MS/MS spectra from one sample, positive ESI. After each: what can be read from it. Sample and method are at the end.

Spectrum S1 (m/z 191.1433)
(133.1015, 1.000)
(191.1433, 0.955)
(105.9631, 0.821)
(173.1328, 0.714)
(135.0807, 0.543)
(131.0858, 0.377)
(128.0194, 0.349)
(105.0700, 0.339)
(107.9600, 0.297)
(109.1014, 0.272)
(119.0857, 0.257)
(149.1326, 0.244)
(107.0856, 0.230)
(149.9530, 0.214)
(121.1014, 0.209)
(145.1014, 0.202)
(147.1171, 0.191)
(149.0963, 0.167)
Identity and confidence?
The ion is C13H19O+. Estimated probability 0.98. It comes off at 172 s.
Assigned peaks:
105.0700: C8H9+ loss of C5H10O
107.0856: C8H11+ loss of C5H8O
109.1014: C8H13+ loss of C5H6O
119.0857: C9H11+ loss of C4H8O
121.1014: C9H13+ loss of C4H6O
131.0858: C10H11+ loss of C3H8O
133.1015: C10H13+ loss of C3H6O
135.0807: C9H11O+ loss of C4H8
145.1014: C11H13+ loss of C2H6O
147.1171: C11H15+ loss of C2H4O
149.0963: C10H13O+ loss of C3H6
149.1326: C11H17+ loss of C2H2O
173.1328: C13H17+ loss of H2O
191.1433: precursor

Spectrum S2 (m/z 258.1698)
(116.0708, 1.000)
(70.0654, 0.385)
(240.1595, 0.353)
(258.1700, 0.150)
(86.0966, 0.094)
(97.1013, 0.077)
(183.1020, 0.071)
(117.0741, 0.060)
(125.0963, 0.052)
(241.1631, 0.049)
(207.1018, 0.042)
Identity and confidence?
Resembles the [M+H]+ spectrum of 3-hydroxylauroyl proline (CCCCCCCCCC(O)CC(=O)N1CCCC1C(=O)O, m/z 314.2326); the precursor differs by -C4H8. 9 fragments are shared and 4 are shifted. Formula C13H23NO4, [M+H]+. Reads as C4H8 fewer (shorter chain). Treat the relationship as a lead only. It comes off at 173 s.
Assigned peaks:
70.0654: C4H8N+
97.1013: C7H13+
116.0708: C5H10NO2+
125.0963: C8H13O+
240.1595: C13H22NO3+ loss of H2O
258.1700: precursor

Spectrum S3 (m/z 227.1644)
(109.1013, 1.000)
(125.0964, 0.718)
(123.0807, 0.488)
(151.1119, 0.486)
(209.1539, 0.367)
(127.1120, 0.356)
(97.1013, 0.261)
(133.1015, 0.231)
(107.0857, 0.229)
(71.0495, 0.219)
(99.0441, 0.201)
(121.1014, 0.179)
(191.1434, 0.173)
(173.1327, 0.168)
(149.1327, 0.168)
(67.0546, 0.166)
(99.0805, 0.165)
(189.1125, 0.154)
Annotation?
Ion C13H23O3+, likely [M+H]+ of C13H22O3; structure open. Estimated probability 0.83. It comes off at 177 s.
Assigned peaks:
67.0546: C5H7+
71.0495: C4H7O+
97.1013: C7H13+
99.0441: C5H7O2+
99.0805: C6H11O+
107.0857: C8H11+
109.1013: C8H13+
121.1014: C9H13+
123.0807: C8H11O+
125.0964: C8H13O+
127.1120: C8H15O+
133.1015: C10H13+ loss of C3H10O3
149.1327: C11H17+ loss of C2H6O3
151.1119: C10H15O+ loss of C3H8O2
173.1327: C13H17+ loss of 3 H2O
191.1434: C13H19O+ loss of 2 H2O
209.1539: C13H21O2+ loss of H2O

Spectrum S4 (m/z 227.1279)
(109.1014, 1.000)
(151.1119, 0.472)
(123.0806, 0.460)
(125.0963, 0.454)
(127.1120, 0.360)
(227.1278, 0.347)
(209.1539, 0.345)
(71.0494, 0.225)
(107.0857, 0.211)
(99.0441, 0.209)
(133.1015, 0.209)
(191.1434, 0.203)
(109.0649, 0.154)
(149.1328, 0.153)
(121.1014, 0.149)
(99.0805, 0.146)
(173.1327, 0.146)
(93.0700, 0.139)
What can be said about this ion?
The ion is C12H19O4+. Estimated probability 1.00. It comes off at 177 s.
Assigned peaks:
71.0494: C4H7O+
93.0700: C7H9+
99.0441: C5H7O2+
99.0805: C6H11O+
107.0857: C8H11+
109.0649: C7H9O+
109.1014: C8H13+
121.1014: C9H13+
123.0806: C8H11O+
125.0963: C8H13O+
127.1120: C8H15O+
133.1015: C10H13+ loss of C2H6O4
149.1328: C11H17+ loss of CH2O4
151.1119: C10H15O+ loss of C2H4O3
227.1278: precursor

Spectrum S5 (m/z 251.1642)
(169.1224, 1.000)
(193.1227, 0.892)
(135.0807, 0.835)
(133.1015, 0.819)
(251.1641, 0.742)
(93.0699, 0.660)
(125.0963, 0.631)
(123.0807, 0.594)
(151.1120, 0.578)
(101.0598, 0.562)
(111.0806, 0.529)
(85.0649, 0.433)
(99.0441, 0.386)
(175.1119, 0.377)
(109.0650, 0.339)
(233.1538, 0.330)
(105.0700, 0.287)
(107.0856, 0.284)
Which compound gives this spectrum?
Ion C15H23O3+, likely [M+H]+ of C15H22O3; structure open. Estimated probability 1.00. It comes off at 181 s.
Possible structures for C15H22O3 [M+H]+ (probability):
16% 2-cis,4-trans-xanthoxin, CC(C=CC12OC1(C)CC(O)CC2(C)C)=CC=O
6% CC(C=CC12OC(CC1(C)C)CC2(C)O)=CC=O
4% pentadeca-3,12-diene-2,8,14-trione, CC(=O)C=CCCCC(=O)CCCC=CC(C)=O
4% Nardosinone, CC1CCC=C2C(=O)CC3OOC(C)(C)C3C21C
70% none of these
Assigned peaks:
85.0649: C5H9O+
93.0699: C7H9+
99.0441: C5H7O2+
101.0598: C5H9O2+
105.0700: C8H9+
107.0856: C8H11+
109.0650: C7H9O+
111.0806: C7H11O+
123.0807: C8H11O+
125.0963: C8H13O+
133.1015: C10H13+
135.0807: C9H11O+
151.1120: C10H15O+
169.1224: C10H17O2+ loss of C5H6O
175.1119: C12H15O+ loss of C3H8O2
193.1227: C12H17O2+ loss of C3H6O
233.1538: C15H21O2+ loss of H2O
251.1641: precursor

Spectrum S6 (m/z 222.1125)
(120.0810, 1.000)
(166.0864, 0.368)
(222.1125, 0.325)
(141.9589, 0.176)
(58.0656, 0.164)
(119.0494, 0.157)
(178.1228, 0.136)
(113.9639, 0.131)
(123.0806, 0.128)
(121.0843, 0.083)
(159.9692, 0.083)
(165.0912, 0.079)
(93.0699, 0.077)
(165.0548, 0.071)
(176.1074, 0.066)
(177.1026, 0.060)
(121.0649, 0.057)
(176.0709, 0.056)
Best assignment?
[M+H]+ of C12H15NO3; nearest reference CCC(=O)NC(Cc1ccccc1)C(=O)O, or a close isomer. It comes off at 182 s.
Assigned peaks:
93.0699: C7H9+
119.0494: C8H7O+
120.0810: C8H10N+
121.0649: C8H9O+
165.0548: C9H9O3+ loss of C3H7N
166.0864: C9H12NO2+ loss of C3H4O
178.1228: C11H16NO+ loss of CO2
222.1125: precursor

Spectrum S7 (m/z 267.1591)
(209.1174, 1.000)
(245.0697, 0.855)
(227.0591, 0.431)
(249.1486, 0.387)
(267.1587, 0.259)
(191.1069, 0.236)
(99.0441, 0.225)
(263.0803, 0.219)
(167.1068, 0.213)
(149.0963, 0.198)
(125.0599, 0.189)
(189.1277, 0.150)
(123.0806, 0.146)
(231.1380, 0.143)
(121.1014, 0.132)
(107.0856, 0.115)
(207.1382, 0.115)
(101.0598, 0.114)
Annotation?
The ion is C15H23O4+. Estimated probability 0.99. It comes off at 184 s.
Assigned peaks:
99.0441: C5H7O2+
101.0598: C5H9O2+
107.0856: C8H11+
121.1014: C9H13+
123.0806: C8H11O+
125.0599: C7H9O2+
149.0963: C10H13O+
167.1068: C10H15O2+
189.1277: C13H17O+ loss of C2H6O3
191.1069: C12H15O2+ loss of C3H8O2
207.1382: C13H19O2+ loss of C2H4O2
209.1174: C12H17O3+ loss of C3H6O
231.1380: C15H19O2+ loss of 2 H2O
249.1486: C15H21O3+ loss of H2O
267.1587: precursor

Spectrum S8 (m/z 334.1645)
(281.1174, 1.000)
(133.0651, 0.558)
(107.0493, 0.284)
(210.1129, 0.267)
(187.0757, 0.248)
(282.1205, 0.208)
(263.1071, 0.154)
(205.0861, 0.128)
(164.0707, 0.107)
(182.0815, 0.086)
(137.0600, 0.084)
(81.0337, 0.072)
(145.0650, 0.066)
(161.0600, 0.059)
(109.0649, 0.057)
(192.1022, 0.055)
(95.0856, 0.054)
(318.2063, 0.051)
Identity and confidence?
The ion is C18H24NO5+. Estimated probability 1.00. It comes off at 186 s.
Assigned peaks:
81.0337: C5H5O+
95.0856: C7H11+
107.0493: C7H7O+
109.0649: C7H9O+
133.0651: C9H9O+
137.0600: C8H9O2+
145.0650: C10H9O+
161.0600: C10H9O2+
164.0707: C9H10NO2+
182.0815: C9H12NO3+
187.0757: C12H11O2+
192.1022: C11H14NO2+
205.0861: C12H13O3+
210.1129: C11H16NO3+
263.1071: C18H15O2+ loss of H9NO3
281.1174: C18H17O3+ loss of 2 H2O + NH3

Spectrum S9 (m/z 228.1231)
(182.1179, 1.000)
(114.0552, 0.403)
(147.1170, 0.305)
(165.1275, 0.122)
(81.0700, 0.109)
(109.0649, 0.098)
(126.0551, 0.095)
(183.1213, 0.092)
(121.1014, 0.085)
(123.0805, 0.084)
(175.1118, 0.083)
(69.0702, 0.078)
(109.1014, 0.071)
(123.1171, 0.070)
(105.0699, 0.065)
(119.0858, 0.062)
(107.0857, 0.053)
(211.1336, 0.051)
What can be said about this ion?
Ion C11H18NO4+, likely [M+H]+ of C11H17NO4; structure open. Class: Carboxylic acids and derivatives. Estimated probability 0.96. It comes off at 186 s.
Possible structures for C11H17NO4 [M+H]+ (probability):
20% CCC(C)C(C(=O)O)N1C(=O)CC(C)C1=O
80% none of these
Assigned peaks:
69.0702: C5H9+
81.0700: C6H9+
105.0699: C8H9+
107.0857: C8H11+
109.0649: C7H9O+
109.1014: C8H13+
114.0552: C5H8NO2+
119.0858: C9H11+
121.1014: C9H13+
123.0805: C8H11O+
123.1171: C9H15+
126.0551: C6H8NO2+
182.1179: C10H16NO2+ loss of CH2O2

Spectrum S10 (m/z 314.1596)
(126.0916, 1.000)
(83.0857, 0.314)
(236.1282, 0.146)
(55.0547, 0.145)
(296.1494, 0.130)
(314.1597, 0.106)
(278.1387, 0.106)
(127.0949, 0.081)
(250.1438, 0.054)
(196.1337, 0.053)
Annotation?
The ion is C15H24NO6+. Class: Carboxylic acids and derivatives. Estimated probability 0.97. It comes off at 186 s.
Assigned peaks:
55.0547: C4H7+
83.0857: C6H11+
126.0916: C7H12NO+
196.1337: C11H18NO2+
236.1282: C13H18NO3+ loss of C2H6O3
250.1438: C14H20NO3+ loss of CH2O2 + H2O
278.1387: C15H20NO4+ loss of 2 H2O
296.1494: C15H22NO5+ loss of H2O
314.1597: precursor

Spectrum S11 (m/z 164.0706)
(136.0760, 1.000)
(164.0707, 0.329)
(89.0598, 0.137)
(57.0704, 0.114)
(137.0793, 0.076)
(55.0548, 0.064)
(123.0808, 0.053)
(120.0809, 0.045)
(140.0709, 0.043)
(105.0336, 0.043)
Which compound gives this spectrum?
The ion is C9H10NO2+. Estimated probability 0.95. It comes off at 188 s.
Assigned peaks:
55.0548: C4H7+
105.0336: C7H5O+ loss of C2H5NO
120.0809: C8H10N+ loss of CO2
136.0760: C8H10NO+ loss of CO
164.0707: precursor

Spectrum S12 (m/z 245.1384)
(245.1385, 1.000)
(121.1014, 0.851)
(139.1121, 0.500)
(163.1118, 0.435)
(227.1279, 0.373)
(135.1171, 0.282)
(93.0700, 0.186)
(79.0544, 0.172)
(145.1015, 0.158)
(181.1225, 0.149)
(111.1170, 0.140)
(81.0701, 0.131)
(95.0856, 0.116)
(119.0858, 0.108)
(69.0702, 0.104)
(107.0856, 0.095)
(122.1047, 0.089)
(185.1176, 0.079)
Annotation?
Ion C12H21O5+, likely [M+H]+ of C12H20O5; structure open. Estimated probability 0.94. It comes off at 189 s.
Possible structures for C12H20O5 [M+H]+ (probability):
9% Pandangolide 1a, CC1CCCCCC(O)C(=O)C(O)CC(=O)O1
5% 6-[5-(carboxymethyl)oxolan-2-yl]hexanoic acid, O=C(O)CCCCCC1CCC(CC(=O)O)O1
3% O=C(O)CCCCCCCC1OC(=O)CC1O
83% none of these
Assigned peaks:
69.0702: C5H9+
79.0544: C6H7+
81.0701: C6H9+
93.0700: C7H9+
95.0856: C7H11+
107.0856: C8H11+
111.1170: C8H15+
119.0858: C9H11+
121.1014: C9H13+
135.1171: C10H15+
139.1121: C9H15O+
145.1015: C11H13+
163.1118: C11H15O+ loss of CH6O4
181.1225: C11H17O2+ loss of CH2O2 + H2O
185.1176: C10H17O3+ loss of C2H4O2
227.1279: C12H19O4+ loss of H2O
245.1385: precursor

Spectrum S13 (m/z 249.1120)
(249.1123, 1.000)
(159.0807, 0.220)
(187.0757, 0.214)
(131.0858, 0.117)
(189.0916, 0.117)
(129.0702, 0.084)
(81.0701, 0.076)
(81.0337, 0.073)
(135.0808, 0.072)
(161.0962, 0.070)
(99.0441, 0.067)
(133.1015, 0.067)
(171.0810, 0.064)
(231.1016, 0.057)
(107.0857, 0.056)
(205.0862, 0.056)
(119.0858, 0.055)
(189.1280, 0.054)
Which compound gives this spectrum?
The ion is C14H17O4+. Estimated probability 0.99. It comes off at 191 s.
Assigned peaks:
81.0337: C5H5O+
81.0701: C6H9+
99.0441: C5H7O2+
107.0857: C8H11+
119.0858: C9H11+
129.0702: C10H9+
131.0858: C10H11+
133.1015: C10H13+
135.0808: C9H11O+
159.0807: C11H11O+ loss of C3H6O3
161.0962: C11H13O+ loss of C3H4O3
171.0810: C12H11O+ loss of C2H6O3
187.0757: C12H11O2+ loss of C2H6O2
189.0916: C12H13O2+ loss of C2H4O2
205.0862: C12H13O3+ loss of C2H4O
231.1016: C14H15O3+ loss of H2O
249.1123: precursor

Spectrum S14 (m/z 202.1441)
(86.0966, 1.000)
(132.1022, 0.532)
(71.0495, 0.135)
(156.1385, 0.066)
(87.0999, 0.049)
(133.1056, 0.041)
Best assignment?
Ion C10H20NO3+, likely [M+H]+ of C10H19NO3; structure open. Estimated probability 0.99. It comes off at 191 s.
Assigned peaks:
71.0495: C4H7O+
86.0966: C5H12N+
132.1022: C6H14NO2+ loss of C4H6O
156.1385: C9H18NO+ loss of CH2O2

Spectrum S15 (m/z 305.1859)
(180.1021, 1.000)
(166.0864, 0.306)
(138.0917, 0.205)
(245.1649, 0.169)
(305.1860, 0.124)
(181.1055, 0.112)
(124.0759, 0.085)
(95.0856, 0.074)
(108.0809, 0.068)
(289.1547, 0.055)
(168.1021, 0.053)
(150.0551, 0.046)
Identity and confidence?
The ion is C17H25N2O3+. Estimated probability 0.98. It comes off at 192 s.
Assigned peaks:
95.0856: C7H11+
108.0809: C7H10N+
124.0759: C7H10NO+
138.0917: C8H12NO+
150.0551: C8H8NO2+
166.0864: C9H12NO2+
168.1021: C9H14NO2+
180.1021: C10H14NO2+
245.1649: C15H21N2O+ loss of C2H4O2
289.1547: C16H21N2O3+ loss of CH4
305.1860: precursor

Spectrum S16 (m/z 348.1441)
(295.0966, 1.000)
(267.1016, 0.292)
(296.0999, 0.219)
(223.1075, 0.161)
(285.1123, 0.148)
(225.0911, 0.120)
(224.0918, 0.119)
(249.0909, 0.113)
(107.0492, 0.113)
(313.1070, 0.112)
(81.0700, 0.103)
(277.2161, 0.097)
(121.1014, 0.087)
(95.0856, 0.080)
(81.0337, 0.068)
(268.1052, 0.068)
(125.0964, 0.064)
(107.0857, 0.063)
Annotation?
Ion C18H22NO6+, likely [M+NH4]+ of C18H18O6; structure open. Estimated probability 0.94. It comes off at 192 s.
Possible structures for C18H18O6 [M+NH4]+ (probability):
20% O=C(O)CCc1ccc(O)c(-c2cc(CCC(=O)O)ccc2O)c1
5% 2,2-bis(3-hydroxyphenyl)hexanedioic acid, O=C(O)CCCC(C(=O)O)(c1cccc(O)c1)c1cccc(O)c1
75% none of these
Assigned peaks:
81.0337: C5H5O+
81.0700: C6H9+
95.0856: C7H11+
107.0492: C7H7O+
107.0857: C8H11+
121.1014: C9H13+
125.0964: C8H13O+
224.0918: C11H14NO4+
225.0911: C15H13O2+
249.0909: C17H13O2+ loss of CH9NO4
267.1016: C17H15O3+ loss of CH7NO3
285.1123: C17H17O4+ loss of CH5NO2
295.0966: C18H15O4+ loss of 2 H2O + NH3
313.1070: C18H17O5+ loss of H2O + NH3

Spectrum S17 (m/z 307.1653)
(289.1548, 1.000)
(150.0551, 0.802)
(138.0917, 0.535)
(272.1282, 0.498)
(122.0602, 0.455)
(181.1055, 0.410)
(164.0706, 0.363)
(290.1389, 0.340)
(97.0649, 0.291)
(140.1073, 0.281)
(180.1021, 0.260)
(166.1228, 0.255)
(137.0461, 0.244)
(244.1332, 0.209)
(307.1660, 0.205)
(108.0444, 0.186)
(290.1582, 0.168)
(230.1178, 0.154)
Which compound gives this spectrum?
The ion is C16H23N2O4+. Estimated probability 0.98. It comes off at 193 s.
Assigned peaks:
97.0649: C6H9O+
108.0444: C6H6NO+
122.0602: C7H8NO+
138.0917: C8H12NO+
140.1073: C8H14NO+
150.0551: C8H8NO2+
164.0706: C9H10NO2+
166.1228: C10H16NO+
180.1021: C10H14NO2+
230.1178: C14H16NO2+ loss of C2H7NO2
244.1332: C15H18NO2+ loss of CH5NO2
272.1282: C16H18NO3+ loss of H2O + NH3
289.1548: C16H21N2O3+ loss of H2O
290.1389: C16H20NO4+ loss of NH3
307.1660: precursor

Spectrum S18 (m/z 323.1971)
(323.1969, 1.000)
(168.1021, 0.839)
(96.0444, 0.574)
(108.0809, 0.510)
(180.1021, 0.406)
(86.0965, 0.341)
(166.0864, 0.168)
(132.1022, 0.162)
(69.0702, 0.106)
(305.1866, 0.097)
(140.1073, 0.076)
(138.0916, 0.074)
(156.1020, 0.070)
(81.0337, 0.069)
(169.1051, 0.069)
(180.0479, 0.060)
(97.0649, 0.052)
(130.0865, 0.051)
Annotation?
Ion formula probably C17H27N2O4+. Estimated probability 0.81. It comes off at 195 s.
Assigned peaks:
69.0702: C5H9+
81.0337: C5H5O+
86.0965: C5H12N+
96.0444: C5H6NO+
97.0649: C6H9O+
108.0809: C7H10N+
130.0865: C6H12NO2+
132.1022: C6H14NO2+
138.0916: C8H12NO+
140.1073: C8H14NO+
156.1020: C8H14NO2+
166.0864: C9H12NO2+
168.1021: C9H14NO2+
180.1021: C10H14NO2+
305.1866: C17H25N2O3+ loss of H2O
323.1969: precursor

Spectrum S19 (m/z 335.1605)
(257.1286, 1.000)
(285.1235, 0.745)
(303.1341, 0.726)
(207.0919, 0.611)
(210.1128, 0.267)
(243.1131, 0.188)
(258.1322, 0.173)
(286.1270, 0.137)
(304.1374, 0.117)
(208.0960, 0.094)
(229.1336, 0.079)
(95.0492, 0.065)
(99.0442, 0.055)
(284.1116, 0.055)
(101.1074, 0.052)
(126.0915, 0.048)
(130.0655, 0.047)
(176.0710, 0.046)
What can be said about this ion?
Ion C17H23N2O5+, likely [M+H]+ of C17H22N2O5; structure open. Estimated probability 0.95. It comes off at 195 s.
Assigned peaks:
95.0492: C6H7O+
99.0442: C5H7O2+
101.1074: C5H13N2+
126.0915: C7H12NO+
130.0655: C9H8N+
176.0710: C10H10NO2+
207.0919: C14H11N2+
210.1128: C11H16NO3+
229.1336: C14H17N2O+
243.1131: C14H15N2O2+ loss of C3H8O3
257.1286: C15H17N2O2+ loss of C2H6O3
285.1235: C16H17N2O3+ loss of CH6O2
303.1341: C16H19N2O4+ loss of CH4O

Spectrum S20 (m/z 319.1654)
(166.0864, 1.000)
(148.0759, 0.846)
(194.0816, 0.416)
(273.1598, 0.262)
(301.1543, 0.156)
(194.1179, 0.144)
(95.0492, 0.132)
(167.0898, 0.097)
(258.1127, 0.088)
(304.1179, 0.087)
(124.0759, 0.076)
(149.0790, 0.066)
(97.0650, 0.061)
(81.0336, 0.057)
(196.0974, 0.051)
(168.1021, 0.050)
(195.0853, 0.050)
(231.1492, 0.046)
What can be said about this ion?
Ion C17H23N2O4+, likely [M+H]+ of C17H22N2O4; structure open. Estimated probability 0.90. It comes off at 195 s.
Assigned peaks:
81.0336: C5H5O+
95.0492: C6H7O+
97.0650: C6H9O+
124.0759: C7H10NO+
148.0759: C9H10NO+
166.0864: C9H12NO2+
168.1021: C9H14NO2+
194.0816: C10H12NO3+
194.1179: C11H16NO2+
196.0974: C10H14NO3+
231.1492: C14H19N2O+ loss of C3H4O3
258.1127: C15H16NO3+ loss of C2H7NO
273.1598: C16H21N2O2+ loss of CH2O2
301.1543: C17H21N2O3+ loss of H2O

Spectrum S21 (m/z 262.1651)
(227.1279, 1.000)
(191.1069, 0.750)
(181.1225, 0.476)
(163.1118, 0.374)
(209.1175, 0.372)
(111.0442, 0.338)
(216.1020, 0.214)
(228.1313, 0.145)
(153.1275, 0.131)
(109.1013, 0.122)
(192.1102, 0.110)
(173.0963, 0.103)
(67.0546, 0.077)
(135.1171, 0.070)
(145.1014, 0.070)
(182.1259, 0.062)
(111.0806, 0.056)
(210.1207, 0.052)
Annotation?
Ion C12H24NO5+, likely [M+NH4]+ of C12H20O5; structure open. Estimated probability 0.99. It comes off at 196 s.
Possible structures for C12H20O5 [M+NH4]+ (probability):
30% 4-Oxododecanedioic acid, O=C(O)CCCCCCCC(=O)CCC(=O)O
4% 6-Oxododecanedioic acid, O=C(O)CCCCCC(=O)CCCCC(=O)O
66% none of these
Assigned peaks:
67.0546: C5H7+
109.1013: C8H13+
111.0442: C6H7O2+
111.0806: C7H11O+
135.1171: C10H15+
145.1014: C11H13+
153.1275: C10H17O+
163.1118: C11H15O+ loss of CH9NO4
173.0963: C12H13O+ loss of H11NO4
181.1225: C11H17O2+ loss of CH7NO3
191.1069: C12H15O2+ loss of H9NO3
209.1175: C12H17O3+ loss of 2 H2O + NH3
227.1279: C12H19O4+ loss of H2O + NH3

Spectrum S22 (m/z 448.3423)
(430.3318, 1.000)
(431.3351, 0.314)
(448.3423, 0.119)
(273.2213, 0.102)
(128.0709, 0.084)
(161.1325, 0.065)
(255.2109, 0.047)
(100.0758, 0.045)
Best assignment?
The ion is C27H46NO4+. Class: Steroids and steroid derivatives. Estimated probability 1.00. It comes off at 200 s.
Assigned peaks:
100.0758: C5H10NO+
128.0709: C6H10NO2+
161.1325: C12H17+
255.2109: C19H27+
273.2213: C19H29O+
430.3318: C27H44NO3+ loss of H2O
448.3423: precursor

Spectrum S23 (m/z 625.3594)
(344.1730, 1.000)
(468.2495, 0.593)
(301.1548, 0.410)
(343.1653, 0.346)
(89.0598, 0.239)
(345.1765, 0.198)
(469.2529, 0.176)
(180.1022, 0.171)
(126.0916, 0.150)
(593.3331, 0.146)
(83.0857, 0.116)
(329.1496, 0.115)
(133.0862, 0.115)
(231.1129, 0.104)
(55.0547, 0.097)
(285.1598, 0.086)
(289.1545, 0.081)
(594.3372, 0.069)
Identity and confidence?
Ion C34H49N4O7+, likely [M+H]+ of C34H48N4O7; structure open. Class: Tetrapyrroles and derivatives. Estimated probability 0.95. It comes off at 204 s.
Assigned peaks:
55.0547: C4H7+
83.0857: C6H11+
126.0916: C7H12NO+
180.1022: C10H14NO2+
231.1129: C13H15N2O2+
285.1598: C17H21N2O2+
289.1545: C16H21N2O3+
301.1548: C17H21N2O3+
329.1496: C18H21N2O4+
343.1653: C19H23N2O4+
344.1730: C19H24N2O4+•
468.2495: C26H34N3O5+
593.3331: C33H45N4O6+ loss of CH4O

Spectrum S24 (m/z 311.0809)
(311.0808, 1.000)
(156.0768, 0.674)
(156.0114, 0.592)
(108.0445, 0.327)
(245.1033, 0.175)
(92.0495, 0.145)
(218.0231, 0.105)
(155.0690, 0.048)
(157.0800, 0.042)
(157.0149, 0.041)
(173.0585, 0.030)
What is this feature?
[M+H]+, C12H14N4O4S, COc1cc(NS(=O)(=O)c2ccc(N)cc2)nc(OC)n1, Sulfadimethoxine [level 2] The spectrum does not separate it from Sulfadoxine (COc1ncnc(NS(=O)(=O)c2ccc(N)cc2)c1OC). It comes off at 206 s.
Assigned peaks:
92.0495: C6H6N+
108.0445: C6H6NO+
156.0114: C6H6NO2S+
156.0768: C6H10N3O2+
218.0231: C6H8N3O4S+ loss of C6H7N
245.1033: C12H13N4O2+ loss of H2O2S
311.0808: precursor

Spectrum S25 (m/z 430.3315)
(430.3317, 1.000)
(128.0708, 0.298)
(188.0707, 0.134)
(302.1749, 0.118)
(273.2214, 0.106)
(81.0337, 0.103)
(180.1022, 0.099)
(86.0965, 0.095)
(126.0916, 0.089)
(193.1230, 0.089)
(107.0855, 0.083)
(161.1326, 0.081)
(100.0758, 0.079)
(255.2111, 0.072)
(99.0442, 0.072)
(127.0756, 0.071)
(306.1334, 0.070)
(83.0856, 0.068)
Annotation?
Ion formula probably C27H44NO3+. Estimated probability 0.84. It comes off at 208 s.
Assigned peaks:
81.0337: C5H5O+
83.0856: C6H11+
86.0965: C5H12N+
99.0442: C5H7O2+
100.0758: C5H10NO+
107.0855: C8H11+
126.0916: C7H12NO+
127.0756: C7H11O2+
128.0708: C6H10NO2+
161.1326: C12H17+
180.1022: C10H14NO2+
188.0707: C11H10NO2+
193.1230: C12H17O2+
255.2111: C19H27+
273.2214: C19H29O+
302.1749: C18H24NO3+
430.3317: precursor

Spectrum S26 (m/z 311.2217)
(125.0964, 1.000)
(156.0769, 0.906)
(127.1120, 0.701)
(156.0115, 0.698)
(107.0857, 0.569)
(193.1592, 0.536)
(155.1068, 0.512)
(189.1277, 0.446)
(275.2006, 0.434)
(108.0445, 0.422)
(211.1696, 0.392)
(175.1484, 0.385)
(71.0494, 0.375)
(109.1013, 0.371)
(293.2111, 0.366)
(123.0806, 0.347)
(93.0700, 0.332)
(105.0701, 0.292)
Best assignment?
The ion is C18H31O4+. Estimated probability 0.99. It comes off at 212 s.
Assigned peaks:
71.0494: C4H7O+
93.0700: C7H9+
105.0701: C8H9+
107.0857: C8H11+
109.1013: C8H13+
123.0806: C8H11O+
125.0964: C8H13O+
127.1120: C8H15O+
155.1068: C9H15O2+
175.1484: C13H19+
193.1592: C13H21O+
211.1696: C13H23O2+
275.2006: C18H27O2+ loss of 2 H2O
293.2111: C18H29O3+ loss of H2O

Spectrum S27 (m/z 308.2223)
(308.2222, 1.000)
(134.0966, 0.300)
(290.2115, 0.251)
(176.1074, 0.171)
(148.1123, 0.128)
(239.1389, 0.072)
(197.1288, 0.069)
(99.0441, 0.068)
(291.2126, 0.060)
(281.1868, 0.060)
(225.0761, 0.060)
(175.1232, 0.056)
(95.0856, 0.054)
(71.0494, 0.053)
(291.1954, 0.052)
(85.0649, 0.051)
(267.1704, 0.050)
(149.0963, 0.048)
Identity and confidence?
The ion is C18H30NO3+. Estimated probability 1.00. It comes off at 214 s.
Assigned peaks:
71.0494: C4H7O+
85.0649: C5H9O+
95.0856: C7H11+
99.0441: C5H7O2+
149.0963: C10H13O+
176.1074: C11H14NO+
290.2115: C18H28NO2+ loss of H2O
291.1954: C18H27O3+ loss of NH3
308.2222: precursor

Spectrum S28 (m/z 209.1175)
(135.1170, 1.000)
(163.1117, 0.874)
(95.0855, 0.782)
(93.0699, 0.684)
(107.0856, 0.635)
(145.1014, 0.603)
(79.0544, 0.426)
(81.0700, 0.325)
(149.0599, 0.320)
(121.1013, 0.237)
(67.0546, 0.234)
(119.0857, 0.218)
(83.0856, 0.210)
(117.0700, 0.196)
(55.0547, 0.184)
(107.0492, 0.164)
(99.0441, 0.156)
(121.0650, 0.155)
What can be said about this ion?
The ion is C12H17O3+. Estimated probability 1.00. It comes off at 214 s.
Assigned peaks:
55.0547: C4H7+
67.0546: C5H7+
79.0544: C6H7+
81.0700: C6H9+
83.0856: C6H11+
93.0699: C7H9+
95.0855: C7H11+
99.0441: C5H7O2+
107.0492: C7H7O+
107.0856: C8H11+
117.0700: C9H9+ loss of C3H8O3
119.0857: C9H11+ loss of C3H6O3
121.0650: C8H9O+ loss of C4H8O2
121.1013: C9H13+ loss of C3H4O3
135.1170: C10H15+ loss of C2H2O3
145.1014: C11H13+ loss of CH2O2 + H2O
149.0599: C9H9O2+ loss of C3H8O
163.1117: C11H15O+ loss of CH2O2

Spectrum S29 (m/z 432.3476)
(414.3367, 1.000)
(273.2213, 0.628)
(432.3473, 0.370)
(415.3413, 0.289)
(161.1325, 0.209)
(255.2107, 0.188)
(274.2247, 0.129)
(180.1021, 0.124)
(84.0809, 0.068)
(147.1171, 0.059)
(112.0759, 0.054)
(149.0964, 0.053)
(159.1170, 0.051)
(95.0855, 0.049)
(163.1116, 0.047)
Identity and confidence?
Ion C27H46NO3+, likely [M+H]+ of C27H45NO3; structure open. Class: Steroids and steroid derivatives. Estimated probability 0.97. It comes off at 215 s.
Possible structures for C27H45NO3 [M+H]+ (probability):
9% CC1CNC2(OC3CC4C5CCC6CC(O)CCC6(C)C5CCC4(C)C3C2C)C(O)C1
4% CC1CNC2C(C)C3C(CC4C5CCC6CC(O)CCC6(C)C5CCC43C)OC2(O)C1
4% CC1CNC2(CC1O)OC1CC3C4CCC5CC(O)CCC5(C)C4CCC3(C)C1C2C
83% none of these
Assigned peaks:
84.0809: C5H10N+
95.0855: C7H11+
112.0759: C6H10NO+
147.1171: C11H15+
149.0964: C10H13O+
159.1170: C12H15+
161.1325: C12H17+
163.1116: C11H15O+
180.1021: C10H14NO2+
255.2107: C19H27+
273.2213: C19H29O+
414.3367: C27H44NO2+ loss of H2O
432.3473: precursor

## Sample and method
Species: Homo sapiens
MS platform: Q Exactive
Study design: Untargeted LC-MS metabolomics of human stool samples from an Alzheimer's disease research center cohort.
Material: stool
Data set: U19 Stanford ADRC Samples
Repository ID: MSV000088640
